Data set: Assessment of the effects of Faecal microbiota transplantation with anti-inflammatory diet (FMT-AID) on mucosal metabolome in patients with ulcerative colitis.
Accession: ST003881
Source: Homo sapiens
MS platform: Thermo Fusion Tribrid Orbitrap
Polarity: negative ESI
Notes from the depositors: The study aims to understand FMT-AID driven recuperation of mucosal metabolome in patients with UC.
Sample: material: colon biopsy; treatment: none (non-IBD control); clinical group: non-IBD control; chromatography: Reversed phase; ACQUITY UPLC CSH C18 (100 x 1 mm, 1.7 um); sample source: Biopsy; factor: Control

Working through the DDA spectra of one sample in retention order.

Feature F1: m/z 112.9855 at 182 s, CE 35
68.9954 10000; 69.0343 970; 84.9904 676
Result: Composition C2F3O2-; not identified further. Class: Carboxylic acids and derivatives. Estimated probability 0.97.
Peak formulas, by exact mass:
68.9954 CF3- (CO2 lost)
84.9904 CF3O- (CO lost)

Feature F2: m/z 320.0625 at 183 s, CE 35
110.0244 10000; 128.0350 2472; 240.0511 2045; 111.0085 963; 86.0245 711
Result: C11H14NO10-; most likely C11H15NO10 as [M-H]-. No structure assigned. Class: Carboxylic acids and derivatives. Estimated probability 1.00.
Structure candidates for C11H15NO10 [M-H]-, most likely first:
O=C(O)CCC(NC(=O)CC(O)(CC(=O)O)C(=O)O)C(=O)O, p=0.47
O=C(O)CCC(NC(=O)C(O)(CC(=O)O)CC(=O)O)C(=O)O, p=0.30
not listed, p=0.23
Peak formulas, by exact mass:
86.0245 C3H4NO2-
110.0244 C5H4NO2-
111.0085 C5H3O3-
128.0350 C5H6NO3-
240.0511 C10H10NO6- (CH4O4 lost)

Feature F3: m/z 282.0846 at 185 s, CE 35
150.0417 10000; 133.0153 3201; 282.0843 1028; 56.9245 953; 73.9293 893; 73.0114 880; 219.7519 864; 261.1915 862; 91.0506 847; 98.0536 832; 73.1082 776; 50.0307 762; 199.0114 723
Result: C10H12N5O5-; most likely C10H13N5O5 as [M-H]-. No structure assigned. Estimated probability 0.92.
Structure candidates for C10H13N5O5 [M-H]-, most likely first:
Guanosine, Nc1nc2c(ncn2C2OC(CO)C(O)C2O)c(=O)[nH]1, p=0.26
Crotonoside, Nc1nc(O)nc2c1ncn2C1OC(CO)C(O)C1O, p=0.13
9-pentofuranosyl-9H-purin-6-amine 1-oxide, N=c1c2ncn(C3OC(CO)C(O)C3O)c2ncn1O, p=0.05
not listed, p=0.56
Peak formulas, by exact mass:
91.0506 C2H7N2O2-
150.0417 C5H4N5O-
199.0114 C5H3N4O5- (C5H9N lost)
282.0843 precursor

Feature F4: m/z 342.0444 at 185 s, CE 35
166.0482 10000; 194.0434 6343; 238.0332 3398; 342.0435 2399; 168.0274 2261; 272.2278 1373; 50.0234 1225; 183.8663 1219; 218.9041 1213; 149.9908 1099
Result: C11H13NNaO10-; most likely C11H15NO10 as [M+Na-2H]-. No structure assigned. Class: Carboxylic acids and derivatives. Another ion of the same compound would help confirm this. Estimated probability 0.93.
Peak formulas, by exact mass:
166.0482 C6H9NNaO3-
168.0274 C5H7NNaO4-
194.0434 C7H9NNaO4-
238.0332 C8H9NNaO6-
342.0435 precursor

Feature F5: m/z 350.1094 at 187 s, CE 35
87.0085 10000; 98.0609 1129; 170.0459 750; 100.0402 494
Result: C13H20NO10-; most likely C13H21NO10 as [M-H]-. No structure assigned. Class: Organooxygen compounds. Estimated probability 0.96.
Structure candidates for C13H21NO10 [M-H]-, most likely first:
N-Acetyl-9-O-acetylneuraminic acid, CC(=O)NC1C(O)CC(O)(C(=O)O)OC1C(O)C(O)COC(C)=O, p=0.47
7-O-Acetyl-N-acetylneuraminic acid, CC(=O)NC1C(O)CC(O)(C(=O)O)OC1C(OC(C)=O)C(O)CO, p=0.10
CC(=O)NC(C(O)CC(=O)C(=O)O)C(O)C(O)C(O)COC(C)=O, p=0.05
CC(=O)NC1C(O)CC(O)(C(=O)O)OC1C(O)C(CO)OC(C)=O, p=0.04
CC(=O)NC1C(OC(C)=O)CC(O)(C(=O)O)OC1C(O)C(O)CO, p=0.03
not listed, p=0.31
Peak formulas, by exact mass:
87.0085 C3H3O3-
98.0609 C5H8NO-
100.0402 C4H6NO2-
170.0459 C7H8NO4-

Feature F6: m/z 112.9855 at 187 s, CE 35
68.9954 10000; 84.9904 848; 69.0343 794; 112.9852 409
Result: Composition C2F3O2-; not identified further. Class: Carboxylic acids and derivatives. Estimated probability 0.97.
Peak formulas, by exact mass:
68.9954 CF3- (CO2 lost)
84.9904 CF3O- (CO lost)
112.9852 precursor

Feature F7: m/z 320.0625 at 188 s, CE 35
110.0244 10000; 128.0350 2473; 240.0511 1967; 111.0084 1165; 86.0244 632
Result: C11H14NO10-; most likely C11H15NO10 as [M-H]-. No structure assigned. Class: Carboxylic acids and derivatives. Estimated probability 1.00.
Structure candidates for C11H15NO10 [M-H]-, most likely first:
O=C(O)CCC(NC(=O)CC(O)(CC(=O)O)C(=O)O)C(=O)O, p=0.47
O=C(O)CCC(NC(=O)C(O)(CC(=O)O)CC(=O)O)C(=O)O, p=0.30
not listed, p=0.23
Peak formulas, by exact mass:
86.0244 C3H4NO2-
110.0244 C5H4NO2-
111.0084 C5H3O3-
128.0350 C5H6NO3-
240.0511 C10H10NO6- (CH4O4 lost)

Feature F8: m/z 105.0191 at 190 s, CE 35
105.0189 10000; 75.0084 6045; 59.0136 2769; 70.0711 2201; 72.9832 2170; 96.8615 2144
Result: Composition C3H5O4-; not identified further. Estimated probability 0.92.
Peak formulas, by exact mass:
59.0136 C2H3O2- (CH2O2 lost)
75.0084 C2H3O3- (CH2O lost)
105.0189 precursor

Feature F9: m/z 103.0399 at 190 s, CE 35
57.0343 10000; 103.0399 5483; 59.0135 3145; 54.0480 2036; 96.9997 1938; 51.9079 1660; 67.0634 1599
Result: Composition C4H7O3-; not identified further. Estimated probability 0.95.
Peak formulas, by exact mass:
57.0343 C3H5O- (CH2O2 lost)
59.0135 C2H3O2- (C2H4O lost)
103.0399 precursor

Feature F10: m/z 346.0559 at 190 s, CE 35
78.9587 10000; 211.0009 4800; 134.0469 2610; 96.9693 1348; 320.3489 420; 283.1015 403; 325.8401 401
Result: Composition C10H13N5O7P-; not identified further. Class: Purine nucleotides. Estimated probability 1.00.
Peak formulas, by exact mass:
78.9587 O3P-
96.9693 H2O4P-
134.0469 C5H4N5-
211.0009 C5H8O7P-

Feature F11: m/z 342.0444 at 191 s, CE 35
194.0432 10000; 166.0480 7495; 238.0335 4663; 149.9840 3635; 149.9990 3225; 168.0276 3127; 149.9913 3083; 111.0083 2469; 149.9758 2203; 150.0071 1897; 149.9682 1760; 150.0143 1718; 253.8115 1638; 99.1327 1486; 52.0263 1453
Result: C11H13NNaO10-; most likely C11H15NO10 as [M+Na-2H]-. No structure assigned. Class: Carboxylic acids and derivatives. Another ion of the same compound would help confirm this. Estimated probability 0.93.
Peak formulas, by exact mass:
111.0083 C5H3O3-
149.9682 C2NO7-
166.0480 C6H9NNaO3-
168.0276 C5H7NNaO4-
194.0432 C7H9NNaO4-
238.0335 C8H9NNaO6-

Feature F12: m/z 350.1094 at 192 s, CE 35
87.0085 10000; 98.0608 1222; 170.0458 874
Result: C13H20NO10-; most likely C13H21NO10 as [M-H]-. No structure assigned. Class: Organooxygen compounds. Estimated probability 0.94.
Structure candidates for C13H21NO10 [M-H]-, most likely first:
N-Acetyl-9-O-acetylneuraminic acid, CC(=O)NC1C(O)CC(O)(C(=O)O)OC1C(O)C(O)COC(C)=O, p=0.47
7-O-Acetyl-N-acetylneuraminic acid, CC(=O)NC1C(O)CC(O)(C(=O)O)OC1C(OC(C)=O)C(O)CO, p=0.10
CC(=O)NC(C(O)CC(=O)C(=O)O)C(O)C(O)C(O)COC(C)=O, p=0.05
CC(=O)NC1C(O)CC(O)(C(=O)O)OC1C(O)C(CO)OC(C)=O, p=0.04
CC(=O)NC1C(OC(C)=O)CC(O)(C(=O)O)OC1C(O)C(O)CO, p=0.03
not listed, p=0.31
Peak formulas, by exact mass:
87.0085 C3H3O3-
98.0608 C5H8NO-
170.0458 C7H8NO4-

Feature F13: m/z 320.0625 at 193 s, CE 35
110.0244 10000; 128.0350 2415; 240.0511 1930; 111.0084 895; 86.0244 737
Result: C11H14NO10-; most likely C11H15NO10 as [M-H]-. No structure assigned. Class: Carboxylic acids and derivatives. Estimated probability 1.00.
Structure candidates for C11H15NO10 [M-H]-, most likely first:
O=C(O)CCC(NC(=O)CC(O)(CC(=O)O)C(=O)O)C(=O)O, p=0.47
O=C(O)CCC(NC(=O)C(O)(CC(=O)O)CC(=O)O)C(=O)O, p=0.30
not listed, p=0.23
Peak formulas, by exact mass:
86.0244 C3H4NO2-
110.0244 C5H4NO2-
111.0084 C5H3O3-
128.0350 C5H6NO3-
240.0511 C10H10NO6- (CH4O4 lost)

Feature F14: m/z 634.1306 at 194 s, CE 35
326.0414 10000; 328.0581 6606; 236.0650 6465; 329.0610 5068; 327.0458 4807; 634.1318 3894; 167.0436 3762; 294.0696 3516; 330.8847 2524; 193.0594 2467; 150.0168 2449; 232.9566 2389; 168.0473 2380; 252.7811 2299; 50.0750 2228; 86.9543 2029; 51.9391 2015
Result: Unassigned.

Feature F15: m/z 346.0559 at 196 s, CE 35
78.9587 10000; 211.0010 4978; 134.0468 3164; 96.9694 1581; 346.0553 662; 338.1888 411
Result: Composition C10H13N5O7P-; not identified further. Class: Purine nucleotides. Estimated probability 1.00.
Peak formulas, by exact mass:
78.9587 O3P-
96.9694 H2O4P-
134.0468 C5H4N5-
211.0010 C5H8O7P-
346.0553 precursor

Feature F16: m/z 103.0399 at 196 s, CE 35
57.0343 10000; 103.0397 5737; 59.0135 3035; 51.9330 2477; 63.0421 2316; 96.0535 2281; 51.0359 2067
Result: Composition C4H7O3-; not identified further. Estimated probability 0.98.
Peak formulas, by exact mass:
57.0343 C3H5O- (CH2O2 lost)
59.0135 C2H3O2- (C2H4O lost)
103.0397 precursor

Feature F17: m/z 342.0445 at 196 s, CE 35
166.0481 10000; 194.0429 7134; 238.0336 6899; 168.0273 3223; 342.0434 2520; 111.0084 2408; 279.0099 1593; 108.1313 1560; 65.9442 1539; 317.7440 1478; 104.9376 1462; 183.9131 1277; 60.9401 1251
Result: C11H13NNaO10-; most likely C11H15NO10 as [M+Na-2H]-. No structure assigned. Class: Carboxylic acids and derivatives. Another ion of the same compound would help confirm this. Estimated probability 0.93.
Peak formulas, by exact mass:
111.0084 C5H3O3-
166.0481 C6H9NNaO3-
168.0273 C5H7NNaO4-
194.0429 C7H9NNaO4-
238.0336 C8H9NNaO6-
342.0434 precursor

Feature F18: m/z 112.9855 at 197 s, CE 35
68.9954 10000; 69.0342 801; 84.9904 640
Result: Composition C2F3O2-; not identified further. Estimated probability 0.97.
Peak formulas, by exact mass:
68.9954 CF3- (CO2 lost)
84.9904 CF3O- (CO lost)
